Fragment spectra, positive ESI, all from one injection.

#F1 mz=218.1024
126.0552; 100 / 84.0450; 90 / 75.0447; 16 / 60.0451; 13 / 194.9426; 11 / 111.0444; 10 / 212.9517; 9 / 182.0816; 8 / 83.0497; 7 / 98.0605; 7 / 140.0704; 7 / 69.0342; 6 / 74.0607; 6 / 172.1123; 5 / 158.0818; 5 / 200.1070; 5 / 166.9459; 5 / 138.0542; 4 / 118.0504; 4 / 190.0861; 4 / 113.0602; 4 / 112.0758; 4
The ion is C9H16NO5+. (p = 0.99). Retention 84 s.
Annotated peaks: 60.0451: C2H6NO+ (C7H10O4 lost) | 69.0342: C4H5O+ (C5H11NO4 lost) | 74.0607: C3H8NO+ (C6H8O4 lost) | 75.0447: C3H7O2+ (C6H9NO3 lost) | 83.0497: C5H7O+ (C4H9NO4 lost) | 84.0450: C4H6NO+ (C5H10O4 lost) | 98.0605: C5H8NO+ (C4H8O4 lost) | 111.0444: C6H7O2+ (C3H9NO3 lost) | 126.0552: C6H8NO2+ (C3H8O3 lost) | 140.0704: C7H10NO2+ (C2H6O3 lost) | 158.0818: C7H12NO3+ (C2H4O2 lost) | 182.0816: C9H12NO3+ (2 H2O lost)
Chance of each structure for C9H17NO6 [M+H-H2O]+: 16% COCC1OC(O)C(NC(C)=O)C(O)C1O | 5% COC1C(CO)OC(O)C(NC(C)=O)C1O | 3% COC1C(O)C(CO)OC(O)C1NC(C)=O | 76% other

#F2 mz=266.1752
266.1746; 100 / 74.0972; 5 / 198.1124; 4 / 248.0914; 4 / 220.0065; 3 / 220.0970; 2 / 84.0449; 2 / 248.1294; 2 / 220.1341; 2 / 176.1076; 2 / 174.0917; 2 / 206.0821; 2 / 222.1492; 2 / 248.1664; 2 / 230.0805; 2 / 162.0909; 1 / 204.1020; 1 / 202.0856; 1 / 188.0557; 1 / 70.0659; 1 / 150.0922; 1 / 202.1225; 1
C15H24NO3+; most likely C15H23NO3 as [M+H]+. No structure assigned. (p = 0.91). Retention 85 s.
Annotated peaks: 70.0659: C4H8N+ (C11H16O3 lost) | 74.0972: C4H12N+ (C11H12O3 lost) | 84.0449: C4H6NO+ (C11H18O2 lost) | 150.0922: C9H12NO+ (C6H12O2 lost) | 162.0909: C10H12NO+ (C5H12O2 lost) | 176.1076: C11H14NO+ (C4H10O2 lost) | 198.1124: C10H16NO3+ (C5H8 lost) | 202.1225: C13H16NO+ (C2H8O2 lost) | 204.1020: C12H14NO2+ (C3H10O lost) | 220.1341: C13H18NO2+ (C2H6O lost) | 222.1492: C13H20NO2+ (C2H4O lost) | 266.1746: precursor

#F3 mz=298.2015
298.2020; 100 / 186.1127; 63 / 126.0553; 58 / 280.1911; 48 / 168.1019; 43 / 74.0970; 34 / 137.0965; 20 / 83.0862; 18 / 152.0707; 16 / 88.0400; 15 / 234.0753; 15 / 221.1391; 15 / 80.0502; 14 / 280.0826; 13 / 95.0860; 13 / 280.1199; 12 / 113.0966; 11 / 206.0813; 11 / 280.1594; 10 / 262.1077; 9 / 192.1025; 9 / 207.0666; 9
The ion is C16H28NO4+. (p = 1.00). Retention 87 s.
Annotated peaks: 74.0970: C4H12N+ | 80.0502: C5H6N+ | 83.0862: C6H11+ | 88.0400: C3H6NO2+ | 95.0860: C7H11+ | 113.0966: C7H13O+ (C9H15NO3 lost) | 126.0553: C6H8NO2+ (C10H20O2 lost) | 137.0965: C9H13O+ (C7H15NO3 lost) | 152.0707: C8H10NO2+ (C8H18O2 lost) | 168.1019: C9H14NO2+ (C7H14O2 lost) | 186.1127: C9H16NO3+ (C7H12O lost) | 280.1911: C16H26NO3+ (H2O lost) | 298.2020: precursor

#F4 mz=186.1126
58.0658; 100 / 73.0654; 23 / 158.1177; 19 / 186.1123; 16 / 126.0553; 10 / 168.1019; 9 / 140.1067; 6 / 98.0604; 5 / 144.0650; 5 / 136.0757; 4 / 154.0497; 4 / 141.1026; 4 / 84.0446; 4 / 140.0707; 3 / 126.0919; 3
The ion is C9H16NO3+. (p = 0.99). Retention 89 s.
Annotated peaks: 58.0658: C3H8N+ (C6H8O3 lost) | 73.0654: C4H9O+ (C5H7NO2 lost) | 98.0604: C5H8NO+ (C4H8O2 lost) | 126.0553: C6H8NO2+ (C3H8O lost) | 136.0757: C8H10NO+ (CH6O2 lost) | 140.1067: C8H14NO+ (CH2O2 lost) | 144.0650: C6H10NO3+ (C3H6 lost) | 158.1177: C8H16NO2+ (CO lost) | 168.1019: C9H14NO2+ (H2O lost) | 186.1123: precursor

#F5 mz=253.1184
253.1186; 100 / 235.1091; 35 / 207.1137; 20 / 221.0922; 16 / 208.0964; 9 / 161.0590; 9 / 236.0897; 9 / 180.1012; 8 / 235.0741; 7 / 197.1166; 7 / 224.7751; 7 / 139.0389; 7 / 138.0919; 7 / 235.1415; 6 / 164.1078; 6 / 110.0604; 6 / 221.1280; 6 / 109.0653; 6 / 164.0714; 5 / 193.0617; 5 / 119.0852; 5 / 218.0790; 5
The ion is C12H17N2O4+. (p = 0.97). Retention 90 s.
Annotated peaks: 109.0653: C7H9O+ (C5H8N2O3 lost) | 110.0604: C6H8NO+ (C6H9NO3 lost) | 119.0852: C9H11+ (C3H6N2O4 lost) | 138.0919: C8H12NO+ (C4H5NO3 lost) | 139.0389: C7H7O3+ (C5H10N2O lost) | 164.0714: C9H10NO2+ (C3H7NO2 lost) | 164.1078: C10H14NO+ (C2H3NO3 lost) | 193.0617: C9H9N2O3+ (C3H8O lost) | 207.1137: C11H15N2O2+ (CH2O2 lost) | 221.0922: C11H13N2O3+ (CH4O lost) | 235.1091: C12H15N2O3+ (H2O lost) | 253.1186: precursor
Chance of each structure for C12H16N2O4 [M+H]+: 15% CN1C(=O)NC(=O)C(C)(C2=CC(O)CCC2)C1=O | 7% 3-Hydroxyhexobarbital, CN1C(=O)N(O)C(=O)C(C)(C2=CCCCC2)C1=O | 78% other

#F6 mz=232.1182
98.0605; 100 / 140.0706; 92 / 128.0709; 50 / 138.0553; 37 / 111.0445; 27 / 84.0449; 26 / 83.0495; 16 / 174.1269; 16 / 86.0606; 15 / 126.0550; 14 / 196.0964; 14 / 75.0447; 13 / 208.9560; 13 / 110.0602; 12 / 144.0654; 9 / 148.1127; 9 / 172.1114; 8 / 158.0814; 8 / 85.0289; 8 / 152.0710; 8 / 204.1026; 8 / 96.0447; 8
The ion is C10H18NO5+. (p = 0.99). Retention 91 s.
Annotated peaks: 75.0447: C3H7O2+ (C7H11NO3 lost) | 83.0495: C5H7O+ (C5H11NO4 lost) | 84.0449: C4H6NO+ (C6H12O4 lost) | 85.0289: C4H5O2+ (C6H13NO3 lost) | 86.0606: C4H8NO+ (C6H10O4 lost) | 96.0447: C5H6NO+ (C5H12O4 lost) | 98.0605: C5H8NO+ (C5H10O4 lost) | 110.0602: C6H8NO+ (C4H10O4 lost) | 111.0445: C6H7O2+ (C4H11NO3 lost) | 126.0550: C6H8NO2+ (C4H10O3 lost) | 128.0709: C6H10NO2+ (C4H8O3 lost) | 138.0553: C7H8NO2+ (C3H10O3 lost) | 140.0706: C7H10NO2+ (C3H8O3 lost) | 144.0654: C6H10NO3+ (C4H8O2 lost) | 152.0710: C8H10NO2+ (C2H8O3 lost) | 158.0814: C7H12NO3+ (C3H6O2 lost) | 196.0964: C10H14NO3+ (2 H2O lost)

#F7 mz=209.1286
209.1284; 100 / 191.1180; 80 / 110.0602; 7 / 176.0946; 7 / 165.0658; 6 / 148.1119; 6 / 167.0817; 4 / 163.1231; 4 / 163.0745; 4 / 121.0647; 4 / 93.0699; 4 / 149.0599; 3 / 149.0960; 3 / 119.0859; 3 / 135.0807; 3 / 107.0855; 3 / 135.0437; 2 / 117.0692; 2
The ion is C11H17N2O2+. (p = 0.99). Retention 92 s.
Annotated peaks: 93.0699: C7H9+ (C4H8N2O2 lost) | 110.0602: C6H8NO+ (C5H9NO lost) | 121.0647: C8H9O+ (C3H8N2O lost) | 148.1119: C10H14N+ (CH3NO2 lost) | 149.0599: C9H9O2+ (C2H8N2 lost) | 149.0960: C10H13O+ (CH4N2O lost) | 163.1231: C10H15N2+ (CH2O2 lost) | 165.0658: C8H9N2O2+ (C3H8 lost) | 167.0817: C8H11N2O2+ (C3H6 lost) | 191.1180: C11H15N2O+ (H2O lost) | 209.1284: precursor

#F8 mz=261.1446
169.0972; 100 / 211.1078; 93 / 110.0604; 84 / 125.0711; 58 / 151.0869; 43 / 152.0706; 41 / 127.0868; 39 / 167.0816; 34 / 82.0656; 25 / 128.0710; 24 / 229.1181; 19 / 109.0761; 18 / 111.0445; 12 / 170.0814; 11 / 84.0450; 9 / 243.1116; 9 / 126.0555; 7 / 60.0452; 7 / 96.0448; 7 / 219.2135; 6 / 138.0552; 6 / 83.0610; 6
C11H21N2O5+; most likely C11H20N2O5 as [M+H]+. No structure assigned. Class: Organooxygen compounds. (p = 0.99). Retention 92 s.
Annotated peaks: 60.0452: C2H6NO+ | 82.0656: C5H8N+ (C6H13NO5 lost) | 83.0610: C4H7N2+ (C7H14O5 lost) | 84.0450: C4H6NO+ (C7H15NO4 lost) | 96.0448: C5H6NO+ (C6H15NO4 lost) | 109.0761: C6H9N2+ (C5H12O5 lost) | 110.0604: C6H8NO+ (C5H13NO4 lost) | 111.0445: C6H7O2+ (C5H14N2O3 lost) | 125.0711: C6H9N2O+ (C5H12O4 lost) | 126.0555: C6H8NO2+ (C5H13NO3 lost) | 127.0868: C6H11N2O+ (C5H10O4 lost) | 128.0710: C6H10NO2+ (C5H11NO3 lost) | 138.0552: C7H8NO2+ (C4H13NO3 lost) | 151.0869: C8H11N2O+ (C3H10O4 lost) | 152.0706: C8H10NO2+ (C3H11NO3 lost) | 167.0816: C8H11N2O2+ (C3H10O3 lost) | 169.0972: C8H13N2O2+ (C3H8O3 lost) | 170.0814: C8H12NO3+ (C3H9NO2 lost) | 211.1078: C10H15N2O3+ (CH6O2 lost) | 229.1181: C10H17N2O4+ (CH4O lost)

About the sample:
Source given for the study: environmental samples
Instrument: Q Exactive
Method: LC-MS/MS positive mode, Q Exactive
Material: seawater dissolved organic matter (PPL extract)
Setting: CTD cast seawater
Study: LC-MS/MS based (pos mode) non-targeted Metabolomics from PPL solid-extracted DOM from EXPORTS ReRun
